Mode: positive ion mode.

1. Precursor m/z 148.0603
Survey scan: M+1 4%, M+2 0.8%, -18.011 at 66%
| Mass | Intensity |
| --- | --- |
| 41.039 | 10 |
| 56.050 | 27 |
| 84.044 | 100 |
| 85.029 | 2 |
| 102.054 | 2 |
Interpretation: Assigned ions: 84.044 C4H6NO+, 56.050 C3H6N+, 41.039 C3H5+. [M+H]+, C5H9NO4, NC(CCC(=O)O)C(=O)O, glutamic acid [level 2]. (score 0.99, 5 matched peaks). Elutes at 6.7 min.

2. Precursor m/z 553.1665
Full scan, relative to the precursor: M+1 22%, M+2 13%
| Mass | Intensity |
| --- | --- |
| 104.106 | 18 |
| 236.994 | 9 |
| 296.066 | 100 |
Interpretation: The ion is C16H40KN2O12P2+. Another ion of the same compound would help confirm this. Elutes at 6.3 min.

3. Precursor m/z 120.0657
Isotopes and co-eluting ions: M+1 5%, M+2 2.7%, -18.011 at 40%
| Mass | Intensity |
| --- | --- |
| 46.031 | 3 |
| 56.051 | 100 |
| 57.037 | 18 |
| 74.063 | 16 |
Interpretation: Likely formula C4H9NO3 ([M+H]+, ion C4H10NO3+). Elutes at 5.8 min.
Possible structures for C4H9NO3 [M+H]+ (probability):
  threonine, CC(O)C(N)C(=O)O: 49%
  N-(1,1-dihydroxypropan-2-yl)formamide, CC(NC=O)C(O)O: 4%
  N-(1,2-dihydroxypropyl)formamide, CC(O)C(O)NC=O: 3%
  not listed: 44%

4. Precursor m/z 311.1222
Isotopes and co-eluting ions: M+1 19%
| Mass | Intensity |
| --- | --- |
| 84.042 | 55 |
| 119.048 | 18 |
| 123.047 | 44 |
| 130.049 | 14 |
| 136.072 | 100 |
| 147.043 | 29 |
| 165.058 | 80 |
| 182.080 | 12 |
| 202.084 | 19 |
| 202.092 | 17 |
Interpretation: The precursor loses C5H7NO3 (pyroglutamic acid) to 182.080. Glutamyltyrosine, C14H18N2O6, [M+H]+, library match (level 2). SMILES NC(CCC(=O)NC(Cc1ccc(O)cc1)C(=O)O)C(=O)O. Elutes at 6.3 min.

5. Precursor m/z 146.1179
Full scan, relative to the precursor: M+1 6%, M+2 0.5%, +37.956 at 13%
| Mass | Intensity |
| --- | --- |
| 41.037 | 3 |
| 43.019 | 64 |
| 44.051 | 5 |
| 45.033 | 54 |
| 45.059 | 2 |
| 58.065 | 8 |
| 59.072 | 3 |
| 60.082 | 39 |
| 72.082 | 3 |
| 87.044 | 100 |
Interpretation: Assigned ions: 87.044 C4H7O2+, 60.082 C3H10N+, 45.033 C2H5O+, 43.019 C2H3O+. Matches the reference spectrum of Deoxycarnitine. Formula C7H16NO2, ion [M]+, structure C[N+](C)(C)CCCC(=O)O. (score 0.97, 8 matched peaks). Elutes at 6.0 min.

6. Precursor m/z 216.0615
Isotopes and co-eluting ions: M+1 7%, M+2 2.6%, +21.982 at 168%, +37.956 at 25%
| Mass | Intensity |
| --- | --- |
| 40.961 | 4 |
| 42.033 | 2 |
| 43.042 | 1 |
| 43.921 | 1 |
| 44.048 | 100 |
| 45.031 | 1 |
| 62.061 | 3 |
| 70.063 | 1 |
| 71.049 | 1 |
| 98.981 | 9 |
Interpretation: The ion is C5H15NO6P+. Elutes at 6.4 min.

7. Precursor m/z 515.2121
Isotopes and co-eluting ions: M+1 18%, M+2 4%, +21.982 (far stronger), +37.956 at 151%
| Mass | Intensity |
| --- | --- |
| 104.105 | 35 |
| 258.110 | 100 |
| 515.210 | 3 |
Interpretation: The ion is C16H41N2O12P2+. Elutes at 6.2 min.

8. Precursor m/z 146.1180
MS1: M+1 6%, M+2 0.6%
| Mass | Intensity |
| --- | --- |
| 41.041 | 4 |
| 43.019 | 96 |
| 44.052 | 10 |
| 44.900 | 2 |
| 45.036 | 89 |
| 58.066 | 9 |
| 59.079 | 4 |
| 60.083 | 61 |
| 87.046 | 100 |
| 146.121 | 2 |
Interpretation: [M]+ of Deoxycarnitine (C7H16NO2); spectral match. C[N+](C)(C)CCCC(=O)O. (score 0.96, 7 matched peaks). Elutes at 6.1 min.

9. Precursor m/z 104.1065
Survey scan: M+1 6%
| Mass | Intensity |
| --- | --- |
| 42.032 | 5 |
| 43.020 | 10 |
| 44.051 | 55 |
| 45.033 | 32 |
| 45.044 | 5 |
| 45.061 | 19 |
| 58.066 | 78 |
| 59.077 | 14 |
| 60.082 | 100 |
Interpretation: The precursor loses C3H9N (trimethylamine) to 45.033. Marker ions: 60.082 protonated trimethylamine, 58.066 dimethyliminium. Putatively Choline (C5H14NO, [M]+): C[N+](C)(C)CCO. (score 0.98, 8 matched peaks) Possibly an in-source product of scan 7. Elutes at 6.2 min.

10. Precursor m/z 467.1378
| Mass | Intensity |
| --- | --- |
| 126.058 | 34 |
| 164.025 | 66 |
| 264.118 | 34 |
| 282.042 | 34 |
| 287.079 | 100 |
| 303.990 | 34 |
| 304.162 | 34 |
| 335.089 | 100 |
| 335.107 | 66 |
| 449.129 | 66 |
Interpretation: No annotation. Elutes at 6.1 min.

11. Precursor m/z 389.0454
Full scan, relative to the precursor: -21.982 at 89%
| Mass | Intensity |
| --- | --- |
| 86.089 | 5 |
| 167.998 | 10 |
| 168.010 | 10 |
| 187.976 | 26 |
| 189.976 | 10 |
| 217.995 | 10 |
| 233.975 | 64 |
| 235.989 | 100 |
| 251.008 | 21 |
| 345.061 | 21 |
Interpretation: Not annotated. Elutes at 6.4 min.

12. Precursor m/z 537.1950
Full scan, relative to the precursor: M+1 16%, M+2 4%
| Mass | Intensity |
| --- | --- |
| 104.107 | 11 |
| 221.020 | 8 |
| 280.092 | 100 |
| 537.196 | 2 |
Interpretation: The ion is C16H40N2NaO12P2+. Elutes at 6.2 min.

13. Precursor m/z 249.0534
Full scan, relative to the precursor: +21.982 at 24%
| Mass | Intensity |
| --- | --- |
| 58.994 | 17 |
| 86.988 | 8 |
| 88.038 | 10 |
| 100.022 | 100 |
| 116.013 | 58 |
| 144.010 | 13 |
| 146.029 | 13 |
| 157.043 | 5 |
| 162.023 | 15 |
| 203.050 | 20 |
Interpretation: Fragment formulas: 162.023 C5H8NO3S+, 157.043 C6H9N2OS+, 144.010 C5H6NO2S+, 100.022 C4H6NS+, 88.038 C3H6NO2+, 58.994 C2H3S+. Likely formula C8H12N2O5S ([M+H]+, ion C8H13N2O5S+). Elutes at 6.3 min.
Possible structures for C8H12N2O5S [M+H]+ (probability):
  CC1(C(=O)O)NC(C(=O)NCC(=O)O)CS1 (in silico): 17%
  O=C(O)CNC(=O)C1CSCC(C(=O)O)N1 (in silico): 3%
  not listed: 80%

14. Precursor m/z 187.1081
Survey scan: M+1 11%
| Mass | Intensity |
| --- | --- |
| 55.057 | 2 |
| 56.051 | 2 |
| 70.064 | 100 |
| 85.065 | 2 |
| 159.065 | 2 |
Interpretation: Likely formula C8H14N2O3 ([M+H]+, ion C8H15N2O3+). Elutes at 5.8 min.
Possible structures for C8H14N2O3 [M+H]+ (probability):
  H-pro-ala-oh, CC(NC(=O)C1CCCN1)C(=O)O: 12%
  not listed: 88%

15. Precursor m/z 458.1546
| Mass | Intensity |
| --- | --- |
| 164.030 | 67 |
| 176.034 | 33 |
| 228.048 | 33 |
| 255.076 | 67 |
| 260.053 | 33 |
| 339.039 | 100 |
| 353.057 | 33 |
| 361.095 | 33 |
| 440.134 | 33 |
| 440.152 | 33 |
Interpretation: Not annotated. Elutes at 6.1 min.

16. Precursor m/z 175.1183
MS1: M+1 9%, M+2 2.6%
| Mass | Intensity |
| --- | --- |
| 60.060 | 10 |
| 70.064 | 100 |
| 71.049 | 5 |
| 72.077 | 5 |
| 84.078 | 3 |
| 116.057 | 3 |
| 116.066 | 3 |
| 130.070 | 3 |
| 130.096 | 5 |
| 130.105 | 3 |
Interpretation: Arginine, C6H14N4O2, [M+H]+, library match (level 2). SMILES C(=N)(N)NCCCC(N)C(=O)O. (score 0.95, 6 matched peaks). Elutes at 6.3 min.

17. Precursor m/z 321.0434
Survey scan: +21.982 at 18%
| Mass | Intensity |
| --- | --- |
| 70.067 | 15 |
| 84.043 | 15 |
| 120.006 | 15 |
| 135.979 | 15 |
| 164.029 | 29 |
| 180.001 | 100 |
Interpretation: Not annotated. Elutes at 5.8 min.

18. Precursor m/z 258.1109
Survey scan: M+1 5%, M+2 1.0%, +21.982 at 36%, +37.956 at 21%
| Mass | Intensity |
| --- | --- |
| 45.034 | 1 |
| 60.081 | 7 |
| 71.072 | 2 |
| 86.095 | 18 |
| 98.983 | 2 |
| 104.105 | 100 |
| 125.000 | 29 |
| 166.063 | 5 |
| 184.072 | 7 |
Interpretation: Fragment formulas: 184.072 C5H15NO4P+, 125.000 C2H6O4P+, 104.105 C5H14NO+. [M+H]+ of Glycero-3-phosphocholine (C8H20NO6P); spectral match. C[N+](C)(C)CCOP(=O)([O-])OCC(O)CO. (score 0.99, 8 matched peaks). Elutes at 6.2 min.

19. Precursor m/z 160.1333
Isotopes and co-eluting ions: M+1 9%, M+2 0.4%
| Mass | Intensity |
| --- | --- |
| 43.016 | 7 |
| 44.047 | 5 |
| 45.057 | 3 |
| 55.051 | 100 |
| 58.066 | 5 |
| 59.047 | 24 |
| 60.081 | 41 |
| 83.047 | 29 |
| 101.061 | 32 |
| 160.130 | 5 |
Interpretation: Characteristic ions: 60.081 protonated trimethylamine, 58.066 dimethyliminium. C8H18NO2, seen as [M]+. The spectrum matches 5-Aminovaleric acid betaine, C(CCC[N+](C)(C)C)C(=O)O (MSI level 2). Elutes at 6.2 min.

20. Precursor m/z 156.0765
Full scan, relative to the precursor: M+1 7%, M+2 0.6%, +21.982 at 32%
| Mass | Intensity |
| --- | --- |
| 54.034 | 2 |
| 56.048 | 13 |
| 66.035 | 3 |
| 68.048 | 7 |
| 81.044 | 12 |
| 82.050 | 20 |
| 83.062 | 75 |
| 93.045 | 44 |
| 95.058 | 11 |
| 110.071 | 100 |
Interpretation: Losses: CH2O2 (formic acid (or H2O + CO)) to 110.071. Marker ions: 110.071 histidine immonium. Neutral formula C6H9N3O2 ([M+H]+); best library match histidine, SMILES NC(Cc1cnc[nH]1)C(=O)O. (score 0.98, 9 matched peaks). Elutes at 6.4 min.

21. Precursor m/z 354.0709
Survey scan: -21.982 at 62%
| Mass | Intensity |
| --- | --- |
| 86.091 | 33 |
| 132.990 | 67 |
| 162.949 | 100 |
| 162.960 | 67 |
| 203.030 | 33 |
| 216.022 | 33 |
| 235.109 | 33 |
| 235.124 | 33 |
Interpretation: Not annotated. Elutes at 6.4 min.

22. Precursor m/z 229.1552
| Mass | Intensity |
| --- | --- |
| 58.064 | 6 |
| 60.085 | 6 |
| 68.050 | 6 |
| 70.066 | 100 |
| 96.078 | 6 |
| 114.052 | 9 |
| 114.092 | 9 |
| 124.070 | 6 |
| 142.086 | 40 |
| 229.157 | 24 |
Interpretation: Fragments: 142.086 C7H12NO2+, 114.092 C6H12NO+, 70.066 C4H8N+, 68.050 C4H6N+, 58.064 C3H8N+. The ion is C11H21N2O3+. Class: Carboxylic acids and derivatives. Elutes at 5.9 min.
Possible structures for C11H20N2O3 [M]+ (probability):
  Tmap, CC(C(=O)N1CCCC1C(=O)[O-])[N+](C)(C)C: 30%
  not listed: 70%

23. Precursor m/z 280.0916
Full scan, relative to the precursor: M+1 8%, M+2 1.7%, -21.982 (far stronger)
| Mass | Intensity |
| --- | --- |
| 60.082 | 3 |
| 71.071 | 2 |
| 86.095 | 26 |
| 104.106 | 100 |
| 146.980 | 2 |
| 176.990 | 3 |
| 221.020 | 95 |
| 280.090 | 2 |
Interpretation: The precursor loses C3H9N (trimethylamine) to 221.020. Characteristic ions: 104.106 choline. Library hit: Glycero-3-phosphocholine; C8H20NO6P; [M+Na]+; C[N+](C)(C)CCOP(=O)([O-])OCC(O)CO. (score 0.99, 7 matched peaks). Elutes at 6.2 min.

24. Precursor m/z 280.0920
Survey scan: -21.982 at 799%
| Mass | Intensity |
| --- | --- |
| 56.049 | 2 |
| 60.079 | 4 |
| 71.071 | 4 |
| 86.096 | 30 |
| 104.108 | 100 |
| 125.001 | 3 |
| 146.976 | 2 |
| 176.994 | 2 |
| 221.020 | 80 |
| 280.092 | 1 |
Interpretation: Losses: C3H9N (trimethylamine) to 221.020. [M+Na]+ of Glycero-3-phosphocholine (C8H20NO6P); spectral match. C(O)C(O)COP(=O)([O-])OCC[N+](C)(C)C. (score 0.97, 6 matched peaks). Elutes at 6.2 min.

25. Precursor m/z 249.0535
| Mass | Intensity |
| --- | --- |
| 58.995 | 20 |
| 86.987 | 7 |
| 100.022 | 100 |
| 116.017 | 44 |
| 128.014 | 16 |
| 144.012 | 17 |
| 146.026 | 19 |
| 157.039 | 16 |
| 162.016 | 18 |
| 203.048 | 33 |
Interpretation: Peaks explained: 203.048 C7H11N2O3S+, 116.017 C4H6NOS+, 100.022 C4H6NS+. Likely formula C8H12N2O5S ([M+H]+, ion C8H13N2O5S+). Class: Carboxylic acids and derivatives. Elutes at 6.2 min.
Possible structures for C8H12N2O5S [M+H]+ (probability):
  CC1(C(=O)O)NC(C(=O)NCC(=O)O)CS1 (in silico): 17%
  O=C(O)CNC(=O)C1CSCC(C(=O)O)N1 (in silico): 3%
  not listed: 80%

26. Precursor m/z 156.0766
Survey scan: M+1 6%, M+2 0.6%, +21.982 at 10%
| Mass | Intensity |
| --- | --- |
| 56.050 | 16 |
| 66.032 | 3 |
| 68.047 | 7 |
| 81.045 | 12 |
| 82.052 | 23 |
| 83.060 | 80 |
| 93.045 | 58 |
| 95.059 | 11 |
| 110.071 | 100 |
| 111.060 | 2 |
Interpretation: Fragment formulas: 110.071 C5H8N3+, 93.045 C5H5N2+, 83.060 C4H7N2+, 56.050 C3H6N+. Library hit: histidine; C6H9N3O2; [M+H]+; n1c[nH]c(CC(N)C(=O)O)c1. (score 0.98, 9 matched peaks). Elutes at 6.5 min.

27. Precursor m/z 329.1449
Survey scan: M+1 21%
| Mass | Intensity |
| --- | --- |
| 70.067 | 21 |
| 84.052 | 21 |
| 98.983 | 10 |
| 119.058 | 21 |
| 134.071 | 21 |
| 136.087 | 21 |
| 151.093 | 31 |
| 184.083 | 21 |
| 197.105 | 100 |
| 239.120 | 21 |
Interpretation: Unknown. Elutes at 6.7 min.

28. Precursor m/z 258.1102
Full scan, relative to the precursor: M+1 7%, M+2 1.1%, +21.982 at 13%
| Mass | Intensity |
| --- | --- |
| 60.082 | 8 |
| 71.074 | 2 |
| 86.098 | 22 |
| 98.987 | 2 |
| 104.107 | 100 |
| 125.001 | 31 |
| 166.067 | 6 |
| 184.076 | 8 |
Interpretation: Diagnostic: 104.107 choline, 60.082 protonated trimethylamine. Neutral formula C8H20NO6P ([M+H]+); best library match Glycero-3-phosphocholine, SMILES C[N+](C)(C)CCOP(=O)([O-])OCC(O)CO. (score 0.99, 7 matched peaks). Elutes at 6.2 min.

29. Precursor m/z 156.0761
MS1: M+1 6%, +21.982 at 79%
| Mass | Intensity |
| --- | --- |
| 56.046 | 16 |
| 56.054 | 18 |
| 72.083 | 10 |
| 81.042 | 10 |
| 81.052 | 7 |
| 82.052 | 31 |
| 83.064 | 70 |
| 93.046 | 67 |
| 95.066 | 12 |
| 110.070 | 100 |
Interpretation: Level 2: histidine | C6H9N3O2 | [M+H]+ | NC(Cc1cnc[nH]1)C(=O)O. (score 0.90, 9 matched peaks). Elutes at 6.3 min.

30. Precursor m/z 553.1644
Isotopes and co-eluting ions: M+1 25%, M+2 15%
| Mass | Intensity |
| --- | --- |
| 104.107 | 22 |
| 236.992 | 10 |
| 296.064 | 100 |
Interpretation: The ion is C16H40KN2O12P2+. Another ion of the same compound would help confirm this. Elutes at 6.3 min.

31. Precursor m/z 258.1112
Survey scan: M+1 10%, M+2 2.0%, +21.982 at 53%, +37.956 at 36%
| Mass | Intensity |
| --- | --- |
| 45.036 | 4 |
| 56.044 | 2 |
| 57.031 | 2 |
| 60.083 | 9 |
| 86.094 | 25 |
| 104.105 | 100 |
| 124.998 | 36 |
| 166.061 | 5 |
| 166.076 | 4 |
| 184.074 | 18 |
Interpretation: The precursor loses C3H6O2 (methyl acetate or propionic acid) to 184.074. Characteristic ions: 184.074 phosphocholine head group, 104.105 choline. C8H20NO6P, seen as [M+H]+. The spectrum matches Glycero-3-phosphocholine, C[N+](C)(C)CCOP(=O)([O-])OCC(O)CO (MSI level 2). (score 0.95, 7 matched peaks). Elutes at 6.0 min.

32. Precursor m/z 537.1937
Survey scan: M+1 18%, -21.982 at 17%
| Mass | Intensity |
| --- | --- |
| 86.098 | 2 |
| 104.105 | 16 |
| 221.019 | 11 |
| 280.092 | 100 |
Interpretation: The ion is C16H40N2NaO12P2+. Elutes at 6.2 min.

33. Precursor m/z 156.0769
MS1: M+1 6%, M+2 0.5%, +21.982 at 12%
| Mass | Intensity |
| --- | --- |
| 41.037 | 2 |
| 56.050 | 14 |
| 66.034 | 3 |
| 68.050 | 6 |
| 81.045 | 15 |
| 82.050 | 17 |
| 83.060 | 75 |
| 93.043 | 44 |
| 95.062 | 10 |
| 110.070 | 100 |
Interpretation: Neutral losses: CH2O2 (formic acid (or H2O + CO)) to 110.070. Diagnostic: 110.070 histidine immonium. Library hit: histidine; C6H9N3O2; [M+H]+; O=C(O)C(N)Cc1cnc[nH]1. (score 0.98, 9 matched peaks). Elutes at 6.5 min.

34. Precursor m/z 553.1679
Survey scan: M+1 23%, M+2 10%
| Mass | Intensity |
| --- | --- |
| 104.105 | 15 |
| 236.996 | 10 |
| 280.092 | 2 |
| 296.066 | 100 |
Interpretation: The ion is C16H40KN2O12P2+. Another ion of the same compound would help confirm this. Elutes at 6.2 min.

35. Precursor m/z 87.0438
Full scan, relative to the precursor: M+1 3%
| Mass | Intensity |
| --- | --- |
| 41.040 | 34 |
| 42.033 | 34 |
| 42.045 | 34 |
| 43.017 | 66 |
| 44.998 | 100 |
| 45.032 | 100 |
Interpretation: Likely formula C4H6O2 ([M+H]+, ion C4H7O2+). Elutes at 6.1 min.
Possible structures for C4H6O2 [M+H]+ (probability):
  beta-Butyrolactone, CC1CC(=O)O1: 22%
  Crotonic acid, CC=CC(=O)O: 7%
  CC(=O)C(C)=O: 3%
  Vinyl acetate, C=COC(C)=O: 3%
  not listed: 65%

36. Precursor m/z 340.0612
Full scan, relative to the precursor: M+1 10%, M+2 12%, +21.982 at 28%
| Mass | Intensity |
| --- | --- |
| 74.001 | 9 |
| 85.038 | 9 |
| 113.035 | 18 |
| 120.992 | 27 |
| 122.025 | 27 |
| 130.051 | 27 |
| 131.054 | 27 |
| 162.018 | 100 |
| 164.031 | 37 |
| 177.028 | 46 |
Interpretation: Unknown. Elutes at 6.5 min.

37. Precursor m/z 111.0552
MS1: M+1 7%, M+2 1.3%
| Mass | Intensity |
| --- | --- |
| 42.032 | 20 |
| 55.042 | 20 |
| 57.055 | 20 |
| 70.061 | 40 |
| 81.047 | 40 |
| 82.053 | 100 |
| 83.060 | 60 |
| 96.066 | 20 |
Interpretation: Main product ions: 83.060 C4H7N2+, 42.032 C2H4N+. The ion is C5H7N2O+. Class: Azoles. May be an in-source fragment. Elutes at 5.9 min.

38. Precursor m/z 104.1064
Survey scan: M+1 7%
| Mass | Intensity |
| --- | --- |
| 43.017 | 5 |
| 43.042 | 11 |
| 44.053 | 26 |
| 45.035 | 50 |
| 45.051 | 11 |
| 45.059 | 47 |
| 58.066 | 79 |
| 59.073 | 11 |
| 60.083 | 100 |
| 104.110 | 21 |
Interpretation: Diagnostic: 58.066 dimethyliminium. [M]+ of Choline (C5H14NO); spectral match. C(O)C[N+](C)(C)C. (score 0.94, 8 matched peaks) May be an in-source fragment of scan 32. Elutes at 6.2 min.

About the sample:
Organism: Homo sapiens
MS platform: ABI Sciex 6600 TripleTOF
Study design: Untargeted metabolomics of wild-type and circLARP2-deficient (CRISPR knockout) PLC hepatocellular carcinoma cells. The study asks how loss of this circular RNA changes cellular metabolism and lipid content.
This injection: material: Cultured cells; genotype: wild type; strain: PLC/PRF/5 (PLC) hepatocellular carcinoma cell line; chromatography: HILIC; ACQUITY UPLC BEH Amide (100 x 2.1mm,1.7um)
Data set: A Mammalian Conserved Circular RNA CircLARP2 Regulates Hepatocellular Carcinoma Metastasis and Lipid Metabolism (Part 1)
